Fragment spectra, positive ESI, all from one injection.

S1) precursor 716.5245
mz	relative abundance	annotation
79.055	66	C6H7+
81.070	316	C6H9+
83.086	143	C6H11+
85.101	81	C6H13+
93.070	83	C7H9+
95.086	352	C7H11+
97.102	60
103.075	115	C5H11O2+
107.087	58
109.101	201	C8H13+
117.056	107
119.087	46
121.103	75
123.117	113	C9H15+
131.070	123	C6H11O3+
133.103	58
161.119	46
306.281	42
447.357	62
575.420	42
575.503	999	C37H67O4+ (C2H8NO4P lost)
576.507	480
577.511	111
Annotation: [M+H]+ of PE 34:2, C39H74NO8P (rule-based lipid annotation). It comes off at 4.8 min.

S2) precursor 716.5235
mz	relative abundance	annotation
81.070	291	C6H9+
83.086	131	C6H11+
85.102	90	C6H13+
93.071	79
95.086	372	C7H11+
97.102	95	C7H13+
103.039	213	C4H7O3+
103.075	130	C5H11O2+
107.087	64
109.101	181	C8H13+
117.092	83
119.087	33
121.102	58
123.118	86
175.135	33
239.240	60
306.283	34
447.353	32
575.503	999	C37H67O4+ (C2H8NO4P lost)
576.506	546
577.510	130
Annotation: Level 3: PE 34:2 | C39H74NO8P | [M+H]+. It comes off at 4.7 min.

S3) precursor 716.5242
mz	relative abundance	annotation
79.054	64	C6H7+
81.070	282	C6H9+
83.086	132	C6H11+
85.101	112	C6H13+
93.070	75	C7H9+
95.086	344	C7H11+
97.101	75	C7H13+
99.081	48
103.077	42
107.086	62	C8H11+
109.101	179	C8H13+
115.075	117	C6H11O2+
117.091	689	C6H13O2+
118.094	70
121.103	54
123.118	95
135.118	41
161.135	44
175.133	181	C9H19O3+
233.179	44
239.240	46
306.284	48
447.346	129	C28H47O4+
448.360	42
575.420	47
575.504	999	C37H67O4+ (C2H8NO4P lost)
576.507	483
577.514	123
Annotation: [M+H]+ of PE 34:2, C39H74NO8P (rule-based lipid annotation). It comes off at 4.9 min.

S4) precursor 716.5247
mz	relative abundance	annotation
79.054	58	C6H7+
81.070	353	C6H9+
83.086	107	C6H11+
85.101	113	C6H13+
89.060	59
91.054	39
93.070	89	C7H9+
95.086	346	C7H11+
97.101	71	C7H13+
107.085	61	C8H11+
109.101	176	C8H13+
117.091	66	C6H13O2+
119.087	40
121.101	63	C9H13+
123.117	109	C9H15+
133.086	53
133.101	50	C10H13+
135.117	37
137.133	42	C10H17+
239.237	37
263.242	32
306.279	59	C20H36NO+
447.347	47	C28H47O4+
575.503	999	C37H67O4+ (C2H8NO4P lost)
576.507	494
577.514	127
675.386	106
676.389	44
Annotation: Fragments are those of a phosphatidylethanolamine. Mass fits PE 34:2, C39H74NO8P, as [M+H]+. It comes off at 5.0 min.

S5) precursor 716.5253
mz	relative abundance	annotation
79.055	54	C6H7+
81.070	241	C6H9+
83.086	74	C6H11+
85.102	80	C6H13+
93.071	66	C7H9+
95.086	289	C7H11+
97.102	60
103.039	764	C4H7O3+
107.086	59	C8H11+
109.101	143	C8H13+
117.092	32
121.102	43	C9H13+
123.117	114	C9H15+
161.083	55
447.353	53
575.504	999	C37H67O4+ (C2H8NO4P lost)
576.507	500
577.514	136
Annotation: Fragments are those of a phosphatidylethanolamine. Mass fits PE 34:2, C39H74NO8P, as [M+H]+. It comes off at 4.6 min.

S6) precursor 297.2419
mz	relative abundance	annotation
81.070	509	C6H9+
83.086	138	C6H11+
84.960	181
93.070	187	C7H9+
95.086	556	C7H11+
97.101	149	C7H13+
107.086	211	C8H11+ (C10H22O3 lost)
109.101	426	C8H13+ (C10H20O3 lost)
121.101	258	C9H13+ (C9H20O3 lost)
123.117	227	C9H15+ (C9H18O3 lost)
131.087	118
133.065	527	C9H9O+ (C9H24O2 lost)
133.103	105
135.117	227	C10H15+ (C8H18O3 lost)
145.101	176	C11H13+ (C7H20O3 lost)
147.119	129
149.134	123
158.930	113
161.132	142	C12H17+ (C6H16O3 lost)
176.941	164
204.933	210
232.928	846
243.214	105
250.938	658
261.221	286	C18H29O+ (2 H2O lost)
279.231	999	C18H31O2+ (H2O lost)
280.239	228
297.246	103
Annotation: Ion formula C18H33O3+; adduct and structure open. Estimated probability 1.00. It comes off at 4.6 min.

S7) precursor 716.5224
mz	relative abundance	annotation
79.054	48	C6H7+
81.070	305	C6H9+
83.086	113	C6H11+
85.101	91	C6H13+
87.044	54	C4H7O2+
89.060	93
91.054	30
93.070	70	C7H9+
95.086	334	C7H11+
97.101	77	C7H13+
102.068	34
103.039	213	C4H7O3+
107.086	53	C8H11+
109.101	179	C8H13+
117.091	80	C6H13O2+
121.101	52	C9H13+
123.117	100	C9H15+
133.086	68
133.101	39
135.117	41	C10H15+
137.132	40	C10H17+
239.237	44	C16H31O+
263.236	40	C18H31O+
306.278	61	C20H36NO+
447.347	53	C28H47O4+
575.504	999	C37H67O4+ (C2H8NO4P lost)
576.507	492
577.513	112
Annotation: Fragments are those of a phosphatidylethanolamine. Mass fits PE 34:2, C39H74NO8P, as [M+H]+. Sum composition; the individual chains are not resolved. It comes off at 5.5 min.

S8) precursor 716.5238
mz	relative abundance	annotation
79.054	60	C6H7+
81.070	354	C6H9+
83.086	135	C6H11+
85.101	103	C6H13+
87.045	39
89.060	50
93.070	86	C7H9+
95.086	358	C7H11+
97.101	85	C7H13+
101.060	63	C5H9O2+
107.086	61	C8H11+
109.101	208	C8H13+
117.092	39
121.101	66	C9H13+
123.117	118	C9H15+
131.070	207	C6H11O3+
133.086	41
133.101	49	C10H13+
135.117	39
137.134	45
147.117	34
239.237	44	C16H31O+
263.236	53	C18H31O+
306.278	48	C20H36NO+
447.346	64	C28H47O4+
575.504	999	C37H67O4+ (C2H8NO4P lost)
576.507	481
577.513	142
Annotation: Lipid: PE 34:2 (C39H74NO8P, [M+H]+). It comes off at 5.1 min.

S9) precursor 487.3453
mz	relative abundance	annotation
93.070	174	C7H9+
95.086	264	C7H11+
107.086	352	C8H11+
109.101	220
119.086	214	C9H11+
121.102	263	C9H13+
133.103	277
135.117	236	C10H15+
145.103	157
147.117	417	C11H15+
159.117	282	C12H15+
161.133	230	C12H17+
171.117	160	C13H15+
173.133	245	C13H17+
187.148	245	C14H19+
189.165	170	C14H21+
199.148	216	C15H19+
201.164	166	C15H21+
205.159	215	C14H21O+
213.167	189
283.205	274
301.215	209
369.279	356	C25H37O2+ (C5H10O3 lost)
405.315	255	C29H41O+ (CH6O4 lost)
423.328	408	C29H43O2+ (CH2O2 + H2O lost)
424.329	148
441.337	999	C29H45O3+ (CH2O2 lost)
442.341	386
Annotation: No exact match. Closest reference: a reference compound, CC1CCC2(C(=O)O)CCC3(C)C(=CCC4C5(C)C(O)C(O)C(O)C(C)(C)C5CCC43C)C2C1(C)O ([M+H]+ 505.3524), shifted by -18.0106 (-H2O). Ion formula C30H47O5+. The scaffold is a hypothesis. It comes off at 4.6 min.

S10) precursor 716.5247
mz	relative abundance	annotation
79.054	59	C6H7+
81.070	367	C6H9+
83.086	138	C6H11+
85.101	109	C6H13+
87.044	54	C4H7O2+
89.060	137
91.054	36
93.070	80	C7H9+
95.086	386	C7H11+
97.101	88	C7H13+
107.085	54	C8H11+
109.101	204	C8H13+
117.091	65	C6H13O2+
119.086	38
121.101	59	C9H13+
123.117	108	C9H15+
133.086	106
133.101	44	C10H13+
135.117	43	C10H15+
137.133	42	C10H17+
177.112	48
239.237	53	C16H31O+
263.237	42	C18H31O+
306.278	58	C20H36NO+
447.347	54	C28H47O4+
575.503	999	C37H67O4+ (C2H8NO4P lost)
576.507	506
577.513	120
Annotation: [M+H]+ of PE 34:2, C39H74NO8P (rule-based lipid annotation). It comes off at 5.4 min.

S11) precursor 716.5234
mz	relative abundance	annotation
79.054	53	C6H7+
81.070	326	C6H9+
83.086	128	C6H11+
85.101	97	C6H13+
87.044	47	C4H7O2+
89.060	103
93.070	79	C7H9+
95.086	350	C7H11+
97.101	81	C7H13+
103.039	45	C4H7O3+
107.085	56	C8H11+
109.101	187	C8H13+
117.091	46	C6H13O2+
119.086	34
121.101	60	C9H13+
123.117	105	C9H15+
133.086	74
133.101	47	C10H13+
135.117	42	C10H15+
137.132	37
177.112	34
239.237	42	C16H31O+
263.237	44	C18H31O+
306.278	56	C20H36NO+
447.347	50	C28H47O4+
575.503	999	C37H67O4+ (C2H8NO4P lost)
576.507	482
577.513	113
Annotation: [M+H]+ of PE 34:2, C39H74NO8P (rule-based lipid annotation). It comes off at 5.3 min.

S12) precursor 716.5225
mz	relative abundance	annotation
79.054	72	C6H7+
81.070	455	C6H9+
83.086	158	C6H11+
85.101	139	C6H13+
87.044	124	C4H7O2+
89.060	398
93.070	101	C7H9+
95.086	475	C7H11+
97.101	111	C7H13+
102.068	86
103.039	297	C4H7O3+
107.085	73	C8H11+
109.101	257	C8H13+
115.075	57	C6H11O2+
117.091	151	C6H13O2+
121.101	81	C9H13+
123.117	133	C9H15+
124.081	64
133.086	391
133.101	59	C10H13+
137.133	59	C10H17+
175.133	53	C9H19O3+
177.112	72
306.279	64	C20H36NO+
447.347	83	C28H47O4+
575.503	999	C37H67O4+ (C2H8NO4P lost)
576.507	504
577.512	103
Annotation: phosphatidylethanolamine; PE 34:2; C39H74NO8P; [M+H]+. Only the total of carbons and double bonds is known. It comes off at 5.6 min.

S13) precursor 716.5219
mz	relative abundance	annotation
79.054	64	C6H7+
81.070	376	C6H9+
83.086	141	C6H11+
85.101	123	C6H13+
89.060	55
91.054	40
93.070	88	C7H9+
95.086	403	C7H11+
97.101	90	C7H13+
101.060	415	C5H9O2+
107.086	71	C8H11+
109.101	203	C8H13+
117.091	43	C6H13O2+
119.086	35
121.101	68	C9H13+
123.117	112	C9H15+
133.086	38
133.101	49	C10H13+
135.117	49	C10H15+
137.132	48	C10H17+
147.117	35
239.237	49	C16H31O+
263.237	43	C18H31O+
306.279	59	C20H36NO+
447.347	52	C28H47O4+
575.503	999	C37H67O4+ (C2H8NO4P lost)
576.507	511
577.513	131
Annotation: Lipid: PE 34:2 (C39H74NO8P, [M+H]+). It comes off at 5.2 min.

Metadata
Organism or sample type: Zea mays
MS platform: Q-Exactive
Preparation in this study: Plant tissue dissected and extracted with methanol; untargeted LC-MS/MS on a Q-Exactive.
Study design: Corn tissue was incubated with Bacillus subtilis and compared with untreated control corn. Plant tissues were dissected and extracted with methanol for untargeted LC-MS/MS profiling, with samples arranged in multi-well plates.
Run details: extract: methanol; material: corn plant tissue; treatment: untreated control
Project: Corn-Bacillus Interaction V
Tags: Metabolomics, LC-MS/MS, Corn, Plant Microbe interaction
